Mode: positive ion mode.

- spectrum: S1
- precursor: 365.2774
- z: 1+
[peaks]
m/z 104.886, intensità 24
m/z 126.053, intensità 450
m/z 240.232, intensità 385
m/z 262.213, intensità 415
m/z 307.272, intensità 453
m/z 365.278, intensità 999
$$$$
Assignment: [M+Na]+ of C19H38N2O3: Lauramidopropyl betaine, CCCCCCCCCCCC(=O)NCCC[N+](C)(C)CC(=O)[O-], or an isomer much like it. Class: Carboxylic acids and derivatives. It comes off at 295 s.
Peaks:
- m/z 365.278 C19H38N2NaO3+ precursor
- m/z 307.272 C17H36N2NaO+ (C2H2O2 lost)
- m/z 262.213 C15H29NNaO+
- m/z 240.232 C15H30NO+
- m/z 126.053 C4H9NNaO2+
Structure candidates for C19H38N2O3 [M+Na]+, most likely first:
- Lauramidopropyl betaine, CCCCCCCCCCCC(=O)NCCC[N+](C)(C)CC(=O)[O-]: 94%
- other: 6%

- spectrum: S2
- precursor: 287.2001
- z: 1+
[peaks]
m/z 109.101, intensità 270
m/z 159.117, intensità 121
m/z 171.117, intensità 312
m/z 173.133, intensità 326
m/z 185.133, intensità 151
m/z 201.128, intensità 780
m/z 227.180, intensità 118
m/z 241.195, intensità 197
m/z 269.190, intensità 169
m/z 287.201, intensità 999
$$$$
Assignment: The ion is C19H27O2+. It comes off at 276 s.
Peaks:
- m/z 287.201 C19H27O2+ precursor
- m/z 269.190 C19H25O+ (H2O lost)
- m/z 241.195 C18H25+ (CH2O2 lost)
- m/z 227.180 C17H23+ (C2H4O2 lost)
- m/z 201.128 C14H17O+ (C5H10O lost)
- m/z 185.133 C14H17+
- m/z 173.133 C13H17+
- m/z 171.117 C13H15+
- m/z 159.117 C12H15+
- m/z 109.101 C8H13+

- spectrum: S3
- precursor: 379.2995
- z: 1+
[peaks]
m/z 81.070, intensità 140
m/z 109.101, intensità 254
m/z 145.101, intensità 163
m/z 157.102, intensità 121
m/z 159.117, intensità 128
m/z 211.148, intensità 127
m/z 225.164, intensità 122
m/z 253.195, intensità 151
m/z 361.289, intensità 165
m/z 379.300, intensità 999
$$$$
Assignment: The ion is C27H39O+. Class: Steroids and steroid derivatives. It comes off at 270 s.
Peaks:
- m/z 379.300 C27H39O+ precursor
- m/z 361.289 C27H37+ (H2O lost)
- m/z 253.195 C19H25+
- m/z 225.164 C17H21+
- m/z 211.148 C16H19+
- m/z 159.117 C12H15+
- m/z 157.102 C12H13+
- m/z 145.101 C11H13+
- m/z 109.101 C8H13+
- m/z 81.070 C6H9+

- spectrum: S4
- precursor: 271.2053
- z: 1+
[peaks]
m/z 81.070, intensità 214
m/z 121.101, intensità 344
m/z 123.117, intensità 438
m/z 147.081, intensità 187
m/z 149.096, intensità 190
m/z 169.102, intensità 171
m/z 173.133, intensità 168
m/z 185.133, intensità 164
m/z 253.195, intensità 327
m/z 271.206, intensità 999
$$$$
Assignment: The ion is C19H27O+. It comes off at 272 s.
Peaks:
- m/z 271.206 C19H27O+ precursor
- m/z 253.195 C19H25+ (H2O lost)
- m/z 185.133 C14H17+ (C5H10O lost)
- m/z 173.133 C13H17+ (C6H10O lost)
- m/z 169.102 C13H13+
- m/z 149.096 C10H13O+
- m/z 147.081 C10H11O+
- m/z 123.117 C9H15+
- m/z 121.101 C9H13+
- m/z 81.070 C6H9+

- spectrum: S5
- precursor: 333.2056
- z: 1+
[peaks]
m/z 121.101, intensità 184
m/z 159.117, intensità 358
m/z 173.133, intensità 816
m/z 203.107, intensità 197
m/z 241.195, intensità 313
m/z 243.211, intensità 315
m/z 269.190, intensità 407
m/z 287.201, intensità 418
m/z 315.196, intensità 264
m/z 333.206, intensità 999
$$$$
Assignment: Likely formula C20H28O4 ([M+H]+, ion C20H29O4+). It comes off at 295 s.
Peaks:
- m/z 333.206 C20H29O4+ precursor
- m/z 315.196 C20H27O3+ (H2O lost)
- m/z 287.201 C19H27O2+ (CH2O2 lost)
- m/z 269.190 C19H25O+ (CH2O2 + H2O lost)
- m/z 243.211 C18H27+ (C2H2O4 lost)
- m/z 241.195 C18H25+ (C2H4O4 lost)
- m/z 203.107 C13H15O2+
- m/z 173.133 C13H17+
- m/z 159.117 C12H15+
- m/z 121.101 C9H13+
Structure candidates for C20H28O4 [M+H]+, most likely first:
- Gibberellin A12, C=C1CC23CC1CCC2C1(C)CCCC(C)(C(=O)O)C1C3C(=O)O: 11%
- other: 89%

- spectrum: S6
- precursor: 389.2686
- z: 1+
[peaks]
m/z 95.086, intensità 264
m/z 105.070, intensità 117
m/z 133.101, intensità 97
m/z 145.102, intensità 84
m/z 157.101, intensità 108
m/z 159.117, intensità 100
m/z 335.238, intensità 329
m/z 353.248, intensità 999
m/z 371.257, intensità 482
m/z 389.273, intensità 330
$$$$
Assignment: The ion is C24H37O4+. Class: Steroids and steroid derivatives. It comes off at 269 s.
Peaks:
- m/z 389.273 C24H37O4+ precursor
- m/z 371.257 C24H35O3+ (H2O lost)
- m/z 353.248 C24H33O2+ (2 H2O lost)
- m/z 335.238 C24H31O+ (3 H2O lost)
- m/z 159.117 C12H15+
- m/z 157.101 C12H13+
- m/z 145.102 C11H13+
- m/z 133.101 C10H13+
- m/z 105.070 C8H9+
- m/z 95.086 C7H11+

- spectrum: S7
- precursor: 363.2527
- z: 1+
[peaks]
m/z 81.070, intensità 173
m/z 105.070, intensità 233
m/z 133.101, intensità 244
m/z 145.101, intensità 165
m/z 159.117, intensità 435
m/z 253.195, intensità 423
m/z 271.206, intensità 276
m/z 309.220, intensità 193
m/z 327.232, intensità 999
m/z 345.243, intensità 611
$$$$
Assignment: Level 3: related to the [M+H-H2O]+ ion of cholic acid, CC(CCC(=O)O)C1CCC2C3C(O)CC4CC(O)CCC4(C)C3CC(O)C12C, with -C2H4 (-28.0313 Da). That gives C22H35O4+. The scaffold is a hypothesis. It comes off at 280 s.
Peaks:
- m/z 345.243 C22H33O3+ (H2O lost)
- m/z 327.232 C22H31O2+ (2 H2O lost)
- m/z 309.220 C22H29O+ (3 H2O lost)
- m/z 159.117 C12H15+
- m/z 145.101 C11H13+
- m/z 133.101 C10H13+
- m/z 105.070 C8H9+
- m/z 81.070 C6H9+

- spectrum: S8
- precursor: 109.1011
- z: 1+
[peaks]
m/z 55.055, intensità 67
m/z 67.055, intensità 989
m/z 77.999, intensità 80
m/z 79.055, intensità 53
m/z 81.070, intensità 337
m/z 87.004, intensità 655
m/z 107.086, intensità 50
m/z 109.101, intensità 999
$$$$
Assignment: The ion is C8H13+. It comes off at 286 s.
Peaks:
- m/z 109.101 C8H13+ precursor
- m/z 81.070 C6H9+ (C2H4 lost)
- m/z 79.055 C6H7+ (C2H6 lost)
- m/z 67.055 C5H7+ (C3H6 lost)
- m/z 55.055 C4H7+ (C4H6 lost)

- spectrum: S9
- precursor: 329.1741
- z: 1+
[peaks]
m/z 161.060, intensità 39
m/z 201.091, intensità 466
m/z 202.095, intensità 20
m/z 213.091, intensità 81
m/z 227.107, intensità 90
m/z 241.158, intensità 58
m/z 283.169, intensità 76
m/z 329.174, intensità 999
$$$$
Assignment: The ion is C20H25O4+. Class: Prenol lipids. It comes off at 271 s.
Peaks:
- m/z 329.174 C20H25O4+ precursor
- m/z 283.169 C19H23O2+ (CH2O2 lost)
- m/z 241.158 C17H21O+ (C3H4O3 lost)
- m/z 227.107 C15H15O2+
- m/z 213.091 C14H13O2+
- m/z 201.091 C13H13O2+
- m/z 161.060 C10H9O2+

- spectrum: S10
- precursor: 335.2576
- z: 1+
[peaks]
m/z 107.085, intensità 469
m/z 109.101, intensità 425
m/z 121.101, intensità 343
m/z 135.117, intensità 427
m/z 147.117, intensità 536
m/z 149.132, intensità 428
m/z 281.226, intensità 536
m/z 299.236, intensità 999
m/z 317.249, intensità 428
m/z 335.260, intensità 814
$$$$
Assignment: Level 3: C21H34O3 | [M+H]+ | 11-Keto-pregnanediol or isomer | CC(O)C1CCC2C3CCC4CC(O)CCC4(C)C3C(=O)CC12C. (Steroids and steroid derivatives). It comes off at 296 s.
Peaks:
- m/z 335.260 C21H35O3+ precursor
- m/z 317.249 C21H33O2+ (H2O lost)
- m/z 299.236 C21H31O+ (2 H2O lost)
- m/z 281.226 C21H29+ (3 H2O lost)
- m/z 149.132 C11H17+
- m/z 147.117 C11H15+
- m/z 135.117 C10H15+
- m/z 121.101 C9H13+
- m/z 109.101 C8H13+
- m/z 107.085 C8H11+

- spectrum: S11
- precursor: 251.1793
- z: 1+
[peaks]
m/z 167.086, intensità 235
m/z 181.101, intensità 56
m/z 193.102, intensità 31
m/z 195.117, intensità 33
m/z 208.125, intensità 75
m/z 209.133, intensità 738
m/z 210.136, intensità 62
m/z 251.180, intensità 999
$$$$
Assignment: The ion is C19H23+. It comes off at 269 s.
Peaks:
- m/z 251.180 C19H23+ precursor
- m/z 209.133 C16H17+ (C3H6 lost)
- m/z 208.125 C16H16+•
- m/z 195.117 C15H15+ (C4H8 lost)
- m/z 193.102 C15H13+ (C4H10 lost)
- m/z 181.101 C14H13+ (C5H10 lost)
- m/z 167.086 C13H11+ (C6H12 lost)

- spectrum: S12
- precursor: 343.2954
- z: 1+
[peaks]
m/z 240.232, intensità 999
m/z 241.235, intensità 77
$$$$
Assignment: The ion is C19H39N2O3+. Class: Carboxylic acids and derivatives. It comes off at 295 s.
Peaks:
- m/z 240.232 C15H30NO+

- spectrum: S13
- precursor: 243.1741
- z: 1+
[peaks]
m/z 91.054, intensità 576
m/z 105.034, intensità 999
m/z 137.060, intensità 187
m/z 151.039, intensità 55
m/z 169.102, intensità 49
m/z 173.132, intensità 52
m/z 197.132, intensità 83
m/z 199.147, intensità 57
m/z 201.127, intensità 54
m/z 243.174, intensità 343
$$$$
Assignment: The ion is C17H23O+. It comes off at 273 s.
Peaks:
- m/z 243.174 C17H23O+ precursor
- m/z 201.127 C14H17O+ (C3H6 lost)
- m/z 199.147 C15H19+ (C2H4O lost)
- m/z 197.132 C15H17+ (C2H6O lost)
- m/z 173.132 C13H17+ (C4H6O lost)
- m/z 169.102 C13H13+ (C4H10O lost)
- m/z 105.034 C7H5O+
- m/z 91.054 C7H7+

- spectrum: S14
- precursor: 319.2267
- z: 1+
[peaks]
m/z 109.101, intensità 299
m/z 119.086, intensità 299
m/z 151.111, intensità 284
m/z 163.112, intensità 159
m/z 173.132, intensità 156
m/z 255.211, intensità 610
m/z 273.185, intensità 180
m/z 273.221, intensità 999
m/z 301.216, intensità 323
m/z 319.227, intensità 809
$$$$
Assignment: The ion is C20H31O3+. Class: Prenol lipids. It comes off at 269 s.
Peaks:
- m/z 319.227 C20H31O3+ precursor
- m/z 301.216 C20H29O2+ (H2O lost)
- m/z 273.221 C19H29O+ (CH2O2 lost)
- m/z 273.185 C18H25O2+ (C2H6O lost)
- m/z 255.211 C19H27+ (CH2O2 + H2O lost)
- m/z 173.132 C13H17+
- m/z 163.112 C11H15O+
- m/z 151.111 C10H15O+
- m/z 119.086 C9H11+
- m/z 109.101 C8H13+

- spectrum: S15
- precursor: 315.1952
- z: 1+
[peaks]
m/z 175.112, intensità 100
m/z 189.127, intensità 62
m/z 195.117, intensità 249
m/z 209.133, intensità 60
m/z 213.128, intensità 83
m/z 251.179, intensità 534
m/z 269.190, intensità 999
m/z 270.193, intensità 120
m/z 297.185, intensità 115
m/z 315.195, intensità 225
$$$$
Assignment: The ion is C20H27O3+. Class: Prenol lipids. It comes off at 276 s.
Peaks:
- m/z 315.195 C20H27O3+ precursor
- m/z 297.185 C20H25O2+ (H2O lost)
- m/z 269.190 C19H25O+ (CH2O2 lost)
- m/z 251.179 C19H23+ (CH2O2 + H2O lost)
- m/z 213.128 C15H17O+
- m/z 209.133 C16H17+
- m/z 195.117 C15H15+
- m/z 189.127 C13H17O+
- m/z 175.112 C12H15O+

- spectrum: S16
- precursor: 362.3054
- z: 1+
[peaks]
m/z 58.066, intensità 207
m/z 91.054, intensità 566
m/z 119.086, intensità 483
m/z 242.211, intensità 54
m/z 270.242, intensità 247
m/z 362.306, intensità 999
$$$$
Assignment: The ion is C23H40NO2+. It comes off at 298 s.
Peaks:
- m/z 362.306 C23H40NO2+ precursor
- m/z 270.242 C16H32NO2+ (C7H8 lost)
- m/z 242.211 C14H28NO2+
- m/z 119.086 C9H11+
- m/z 91.054 C7H7+
- m/z 58.066 C3H8N+

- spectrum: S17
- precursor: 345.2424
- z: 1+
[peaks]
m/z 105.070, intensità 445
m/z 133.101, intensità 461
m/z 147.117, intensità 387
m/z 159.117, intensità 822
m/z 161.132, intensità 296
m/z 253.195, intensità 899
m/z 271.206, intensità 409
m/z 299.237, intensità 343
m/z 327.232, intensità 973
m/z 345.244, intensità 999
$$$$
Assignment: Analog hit: a known compound | CC1(C(=O)O)CCCC2(C)C1CCC13CC(CCC21)C1(CO)OC31 | [M+H-H2O]+ | delta +28.0313 | +C2H4. Ion formula C22H33O3+. The formula is firmer than the structure. It comes off at 280 s.
Peaks:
- m/z 345.244 C22H33O3+ precursor
- m/z 327.232 C22H31O2+ (H2O lost)
- m/z 299.237 C21H31O+ (CH2O2 lost)
- m/z 271.206 C19H27O+ (C3H6O2 lost)
- m/z 253.195 C19H25+ (C3H8O3 lost)
- m/z 161.132 C12H17+
- m/z 159.117 C12H15+
- m/z 147.117 C11H15+
- m/z 133.101 C10H13+
- m/z 105.070 C8H9+

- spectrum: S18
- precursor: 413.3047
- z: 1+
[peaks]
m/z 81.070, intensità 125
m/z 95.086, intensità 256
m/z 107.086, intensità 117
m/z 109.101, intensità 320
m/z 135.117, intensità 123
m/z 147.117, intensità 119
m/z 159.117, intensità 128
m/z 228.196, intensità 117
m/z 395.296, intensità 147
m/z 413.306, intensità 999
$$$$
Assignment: The ion is C27H41O3+. It comes off at 281 s.
Peaks:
- m/z 413.306 C27H41O3+ precursor
- m/z 395.296 C27H39O2+ (H2O lost)
- m/z 159.117 C12H15+
- m/z 147.117 C11H15+
- m/z 135.117 C10H15+
- m/z 109.101 C8H13+
- m/z 107.086 C8H11+
- m/z 95.086 C7H11+
- m/z 81.070 C6H9+

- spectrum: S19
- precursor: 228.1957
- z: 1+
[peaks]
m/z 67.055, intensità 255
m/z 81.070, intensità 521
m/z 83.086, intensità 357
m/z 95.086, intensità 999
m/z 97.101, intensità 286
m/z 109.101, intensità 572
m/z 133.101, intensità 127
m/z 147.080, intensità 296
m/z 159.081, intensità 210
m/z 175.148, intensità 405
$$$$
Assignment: The ion is C13H26NO2+. It comes off at 283 s.
Peaks:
- m/z 175.148 C13H19+ (2 H2O + NH3 lost)
- m/z 133.101 C10H13+ (C3H13NO2 lost)
- m/z 109.101 C8H13+
- m/z 97.101 C7H13+
- m/z 95.086 C7H11+
- m/z 83.086 C6H11+
- m/z 81.070 C6H9+
- m/z 67.055 C5H7+

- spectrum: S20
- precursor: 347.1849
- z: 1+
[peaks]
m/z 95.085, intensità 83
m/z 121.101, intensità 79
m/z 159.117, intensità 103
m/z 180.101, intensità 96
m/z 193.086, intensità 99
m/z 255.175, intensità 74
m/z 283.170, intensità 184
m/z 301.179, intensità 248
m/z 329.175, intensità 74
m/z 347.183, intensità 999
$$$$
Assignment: Unassigned. It comes off at 267 s.

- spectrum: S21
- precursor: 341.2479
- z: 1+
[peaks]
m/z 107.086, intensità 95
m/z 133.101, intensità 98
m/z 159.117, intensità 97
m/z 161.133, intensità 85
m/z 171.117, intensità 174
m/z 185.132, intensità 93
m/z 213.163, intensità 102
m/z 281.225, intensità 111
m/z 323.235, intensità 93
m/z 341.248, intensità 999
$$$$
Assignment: The ion is C23H33O2+. Class: Steroids and steroid derivatives. It comes off at 274 s.
Peaks:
- m/z 341.248 C23H33O2+ precursor
- m/z 281.225 C21H29+ (C2H4O2 lost)
- m/z 213.163 C16H21+
- m/z 185.132 C14H17+
- m/z 171.117 C13H15+
- m/z 161.133 C12H17+
- m/z 159.117 C12H15+
- m/z 133.101 C10H13+
- m/z 107.086 C8H11+

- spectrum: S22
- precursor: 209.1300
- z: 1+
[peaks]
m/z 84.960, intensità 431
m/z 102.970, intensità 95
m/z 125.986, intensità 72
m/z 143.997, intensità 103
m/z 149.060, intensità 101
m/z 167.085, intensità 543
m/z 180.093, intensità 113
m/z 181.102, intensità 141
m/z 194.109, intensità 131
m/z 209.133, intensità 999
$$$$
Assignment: Not annotated. It comes off at 268 s.

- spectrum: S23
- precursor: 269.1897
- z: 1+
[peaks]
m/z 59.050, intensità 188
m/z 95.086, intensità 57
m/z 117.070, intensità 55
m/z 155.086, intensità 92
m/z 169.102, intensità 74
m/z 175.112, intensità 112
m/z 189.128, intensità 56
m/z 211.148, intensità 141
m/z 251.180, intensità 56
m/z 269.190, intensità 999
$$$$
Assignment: The ion is C19H25O+. It comes off at 273 s.
Peaks:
- m/z 269.190 C19H25O+ precursor
- m/z 251.180 C19H23+ (H2O lost)
- m/z 211.148 C16H19+ (C3H6O lost)
- m/z 189.128 C13H17O+ (C6H8 lost)
- m/z 175.112 C12H15O+ (C7H10 lost)
- m/z 169.102 C13H13+
- m/z 155.086 C12H11+
- m/z 117.070 C9H9+
- m/z 95.086 C7H11+
- m/z 59.050 C3H7O+

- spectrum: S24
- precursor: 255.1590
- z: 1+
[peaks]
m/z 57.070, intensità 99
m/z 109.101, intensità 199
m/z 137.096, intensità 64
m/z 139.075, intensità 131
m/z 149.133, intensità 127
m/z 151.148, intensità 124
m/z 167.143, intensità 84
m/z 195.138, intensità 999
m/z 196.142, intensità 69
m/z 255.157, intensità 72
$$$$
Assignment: The ion is C14H23O4+. It comes off at 286 s.
Peaks:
- m/z 255.157 C14H23O4+ precursor
- m/z 195.138 C12H19O2+ (C2H4O2 lost)
- m/z 167.143 C11H19O+ (C3H4O3 lost)
- m/z 151.148 C11H19+
- m/z 149.133 C11H17+
- m/z 139.075 C8H11O2+
- m/z 137.096 C9H13O+
- m/z 109.101 C8H13+
- m/z 57.070 C4H9+

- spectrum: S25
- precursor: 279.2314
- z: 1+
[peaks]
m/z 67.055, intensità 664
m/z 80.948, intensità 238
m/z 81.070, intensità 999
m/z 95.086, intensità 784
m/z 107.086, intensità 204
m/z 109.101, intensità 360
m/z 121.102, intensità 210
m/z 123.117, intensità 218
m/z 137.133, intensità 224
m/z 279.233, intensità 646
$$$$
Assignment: The ion is C18H31O2+. Class: Fatty Acyls. It comes off at 269 s.
Peaks:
- m/z 279.233 C18H31O2+ precursor
- m/z 137.133 C10H17+
- m/z 123.117 C9H15+
- m/z 121.102 C9H13+
- m/z 109.101 C8H13+
- m/z 107.086 C8H11+
- m/z 95.086 C7H11+
- m/z 81.070 C6H9+
- m/z 67.055 C5H7+

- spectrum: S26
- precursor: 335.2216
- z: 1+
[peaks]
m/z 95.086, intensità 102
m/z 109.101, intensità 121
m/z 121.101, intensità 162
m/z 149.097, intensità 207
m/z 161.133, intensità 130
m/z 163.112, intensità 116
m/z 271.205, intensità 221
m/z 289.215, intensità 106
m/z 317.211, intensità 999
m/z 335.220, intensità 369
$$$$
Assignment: Likely formula C20H30O4 ([M+H]+, ion C20H31O4+). It comes off at 293 s.
Peaks:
- m/z 335.220 C20H31O4+ precursor
- m/z 317.211 C20H29O3+ (H2O lost)
- m/z 289.215 C19H29O2+ (CH2O2 lost)
- m/z 271.205 C19H27O+ (CH2O2 + H2O lost)
- m/z 163.112 C11H15O+
- m/z 161.133 C12H17+
- m/z 149.097 C10H13O+
- m/z 121.101 C9H13+
- m/z 109.101 C8H13+
- m/z 95.086 C7H11+
Structure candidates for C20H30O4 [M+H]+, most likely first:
- CC1(C(=O)O)CCCC2(C)C3CCC4CC3(CCC12)CC4C(=O)O: 7%
- C=CC1(C)CC(O)C2(CCC3C(C)(C(=O)O)CCCC3(C)C2=O)C1: 7%
- other: 86%

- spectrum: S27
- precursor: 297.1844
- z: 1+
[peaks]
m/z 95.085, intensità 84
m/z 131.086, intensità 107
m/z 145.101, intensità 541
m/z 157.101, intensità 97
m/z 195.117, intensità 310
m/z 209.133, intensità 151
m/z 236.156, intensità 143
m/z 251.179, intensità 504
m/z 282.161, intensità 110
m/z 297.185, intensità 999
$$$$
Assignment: The ion is C20H25O2+. Class: Prenol lipids. It comes off at 276 s.
Peaks:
- m/z 297.185 C20H25O2+ precursor
- m/z 282.161 C19H22O2+•
- m/z 251.179 C19H23+ (CH2O2 lost)
- m/z 236.156 C18H20+•
- m/z 209.133 C16H17+ (C4H8O2 lost)
- m/z 195.117 C15H15+
- m/z 157.101 C12H13+
- m/z 145.101 C11H13+
- m/z 131.086 C10H11+
- m/z 95.085 C7H11+

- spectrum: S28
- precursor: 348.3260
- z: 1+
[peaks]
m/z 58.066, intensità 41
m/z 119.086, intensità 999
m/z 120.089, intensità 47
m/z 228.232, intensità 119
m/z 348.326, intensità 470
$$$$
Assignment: The ion is C23H42NO+. Class: Benzene and substituted derivatives. It comes off at 299 s.
Peaks:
- m/z 348.326 C23H42NO+ precursor
- m/z 228.232 C14H30NO+
- m/z 119.086 C9H11+
- m/z 58.066 C3H8N+

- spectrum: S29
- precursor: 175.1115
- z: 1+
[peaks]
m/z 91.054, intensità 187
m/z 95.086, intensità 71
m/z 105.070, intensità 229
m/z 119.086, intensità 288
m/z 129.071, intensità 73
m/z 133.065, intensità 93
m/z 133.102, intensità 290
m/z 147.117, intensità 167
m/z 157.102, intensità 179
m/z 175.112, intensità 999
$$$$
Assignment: The ion is C12H15O+. It comes off at 284 s.
Peaks:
- m/z 175.112 C12H15O+ precursor
- m/z 157.102 C12H13+ (H2O lost)
- m/z 147.117 C11H15+ (CO lost)
- m/z 133.102 C10H13+ (C2H2O lost)
- m/z 133.065 C9H9O+ (C3H6 lost)
- m/z 129.071 C10H9+ (C2H6O lost)
- m/z 119.086 C9H11+ (C3H4O lost)
- m/z 105.070 C8H9+ (C4H6O lost)
- m/z 95.086 C7H11+ (C5H4O lost)
- m/z 91.054 C7H7+ (C5H8O lost)

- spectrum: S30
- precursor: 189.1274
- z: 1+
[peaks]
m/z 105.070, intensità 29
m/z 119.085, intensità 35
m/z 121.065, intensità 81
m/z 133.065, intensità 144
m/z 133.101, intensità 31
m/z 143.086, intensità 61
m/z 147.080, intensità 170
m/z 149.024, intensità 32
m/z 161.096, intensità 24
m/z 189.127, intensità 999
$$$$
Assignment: The ion is C13H17O+. It comes off at 277 s.
Peaks:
- m/z 189.127 C13H17O+ precursor
- m/z 161.096 C11H13O+ (C2H4 lost)
- m/z 147.080 C10H11O+ (C3H6 lost)
- m/z 143.086 C11H11+ (C2H6O lost)
- m/z 133.101 C10H13+ (C3H4O lost)
- m/z 133.065 C9H9O+ (C4H8 lost)
- m/z 121.065 C8H9O+ (C5H8 lost)
- m/z 119.085 C9H11+ (C4H6O lost)
- m/z 105.070 C8H9+ (C5H8O lost)

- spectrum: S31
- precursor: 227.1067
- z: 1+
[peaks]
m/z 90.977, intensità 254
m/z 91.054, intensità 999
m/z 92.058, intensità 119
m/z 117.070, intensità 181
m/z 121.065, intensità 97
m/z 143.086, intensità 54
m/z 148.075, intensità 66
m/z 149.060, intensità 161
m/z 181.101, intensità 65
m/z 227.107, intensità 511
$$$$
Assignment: The ion is C15H15O2+. It comes off at 302 s.
Peaks:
- m/z 227.107 C15H15O2+ precursor
- m/z 181.101 C14H13+ (CH2O2 lost)
- m/z 149.060 C9H9O2+ (C6H6 lost)
- m/z 143.086 C11H11+ (C4H4O2 lost)
- m/z 121.065 C8H9O+
- m/z 117.070 C9H9+
- m/z 91.054 C7H7+

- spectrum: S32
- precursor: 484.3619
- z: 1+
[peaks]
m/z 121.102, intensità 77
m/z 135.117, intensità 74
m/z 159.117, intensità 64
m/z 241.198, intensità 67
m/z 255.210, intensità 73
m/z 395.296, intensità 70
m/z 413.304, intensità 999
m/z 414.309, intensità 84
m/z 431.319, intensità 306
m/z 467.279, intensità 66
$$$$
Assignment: [M+NH4]+ of C27H46O6: CC(CCCC(CO)C(=O)O)C1CCC2C3C(O)CC4CC(O)CCC4(C)C3CC(O)C12C, or an isomer much like it. Class: Steroids and steroid derivatives. It comes off at 268 s.
Peaks:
- m/z 413.304 C27H41O3+ (H9NO3 lost)
- m/z 395.296 C27H39O2+ (H11NO4 lost)
- m/z 255.210 C19H27+
- m/z 159.117 C12H15+
- m/z 135.117 C10H15+
- m/z 121.102 C9H13+
Structure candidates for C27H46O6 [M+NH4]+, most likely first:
- CC(CCC(O)C(C)C(=O)O)C1CCC2C3C(O)CC4CC(O)CCC4(C)C3CC(O)C12C: 24%
- CC(CCCC(CO)C(=O)O)C1CCC2C3C(O)CC4CC(O)CCC4(C)C3CC(O)C12C: 13%
- CC(CC(O)CC(C)C1CCC2C3C(O)CC4CC(O)CCC4(C)C3CC(O)C12C)C(=O)O: 4%
- CC(CCCC(C)C1CCC2C3C(O)CC4CC(O)C(O)CC4(C)C3CC(O)C12C)C(=O)O: 3%
- other: 56%

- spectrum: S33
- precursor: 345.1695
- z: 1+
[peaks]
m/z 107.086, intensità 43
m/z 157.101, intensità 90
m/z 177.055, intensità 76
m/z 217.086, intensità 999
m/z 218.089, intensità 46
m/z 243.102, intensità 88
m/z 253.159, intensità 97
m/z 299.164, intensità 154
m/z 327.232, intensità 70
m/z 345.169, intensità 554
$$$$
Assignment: The ion is C20H25O5+. Class: Prenol lipids. It comes off at 278 s.
Peaks:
- m/z 345.169 C20H25O5+ precursor
- m/z 299.164 C19H23O3+ (CH2O2 lost)
- m/z 253.159 C18H21O+ (C2H4O4 lost)
- m/z 243.102 C15H15O3+
- m/z 217.086 C13H13O3+
- m/z 177.055 C10H9O3+
- m/z 157.101 C12H13+
- m/z 107.086 C8H11+

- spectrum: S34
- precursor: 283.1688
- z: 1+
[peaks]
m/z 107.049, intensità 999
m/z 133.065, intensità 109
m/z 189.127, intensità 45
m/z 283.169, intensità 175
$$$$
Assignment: The ion is C19H23O2+. It comes off at 283 s.
Peaks:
- m/z 283.169 C19H23O2+ precursor
- m/z 189.127 C13H17O+ (C6H6O lost)
- m/z 133.065 C9H9O+
- m/z 107.049 C7H7O+
Structure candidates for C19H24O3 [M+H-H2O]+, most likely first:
- Centrolobol, Oc1ccc(CCCCC(O)CCc2ccc(O)cc2)cc1: 10%
- other: 90%

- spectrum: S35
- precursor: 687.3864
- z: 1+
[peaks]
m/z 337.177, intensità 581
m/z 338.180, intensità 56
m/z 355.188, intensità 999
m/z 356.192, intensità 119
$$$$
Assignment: The ion is C40H56NaO8+. It comes off at 274 s.
Peaks:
- m/z 355.188 C20H28NaO4+
- m/z 337.177 C20H26NaO3+

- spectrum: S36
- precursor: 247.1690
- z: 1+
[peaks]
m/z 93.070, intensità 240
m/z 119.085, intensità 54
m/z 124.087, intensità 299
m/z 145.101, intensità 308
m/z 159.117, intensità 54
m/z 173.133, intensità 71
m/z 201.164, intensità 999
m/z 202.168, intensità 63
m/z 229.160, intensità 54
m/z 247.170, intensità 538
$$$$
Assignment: The ion is C16H23O2+. It comes off at 287 s.
Peaks:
- m/z 247.170 C16H23O2+ precursor
- m/z 229.160 C16H21O+ (H2O lost)
- m/z 201.164 C15H21+ (CH2O2 lost)
- m/z 173.133 C13H17+ (C3H6O2 lost)
- m/z 159.117 C12H15+ (C4H8O2 lost)
- m/z 145.101 C11H13+
- m/z 119.085 C9H11+
- m/z 93.070 C7H9+
Structure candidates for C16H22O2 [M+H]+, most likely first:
- C=C1CCCC2(C)CC3OC(=O)C4(CC4)C3CC12: 19%
- CC1=C2C3OC(=O)C(C)(C)C3CCC2(C)C=CC1: 3%
- other: 78%

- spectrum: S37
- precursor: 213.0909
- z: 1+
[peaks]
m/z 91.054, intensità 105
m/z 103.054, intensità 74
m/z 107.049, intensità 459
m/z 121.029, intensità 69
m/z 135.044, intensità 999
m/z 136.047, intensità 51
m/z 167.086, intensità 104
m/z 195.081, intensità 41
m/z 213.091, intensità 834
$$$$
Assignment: The ion is C14H13O2+. Class: Stilbenes. It comes off at 278 s.
Peaks:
- m/z 213.091 C14H13O2+ precursor
- m/z 195.081 C14H11O+ (H2O lost)
- m/z 167.086 C13H11+ (CH2O2 lost)
- m/z 135.044 C8H7O2+ (C6H6 lost)
- m/z 121.029 C7H5O2+ (C7H8 lost)
- m/z 107.049 C7H7O+
- m/z 103.054 C8H7+
- m/z 91.054 C7H7+

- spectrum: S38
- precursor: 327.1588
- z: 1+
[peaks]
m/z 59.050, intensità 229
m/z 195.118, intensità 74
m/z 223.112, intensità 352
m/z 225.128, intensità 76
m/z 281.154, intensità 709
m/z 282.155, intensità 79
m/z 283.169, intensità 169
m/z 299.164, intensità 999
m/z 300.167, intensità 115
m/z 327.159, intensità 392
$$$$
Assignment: The ion is C20H23O4+. It comes off at 288 s.
Peaks:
- m/z 327.159 C20H23O4+ precursor
- m/z 299.164 C19H23O3+ (CO lost)
- m/z 283.169 C19H23O2+ (CO2 lost)
- m/z 281.154 C19H21O2+ (CH2O2 lost)
- m/z 225.128 C16H17O+
- m/z 223.112 C16H15O+
- m/z 195.118 C15H15+
- m/z 59.050 C3H7O+

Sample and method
Sample origin: Rattus norvegicus
Instrument: Q Exactive
Preparation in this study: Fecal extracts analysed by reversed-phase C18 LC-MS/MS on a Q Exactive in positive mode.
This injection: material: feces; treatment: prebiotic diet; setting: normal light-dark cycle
Study: ONR Primary - Rat - fecal
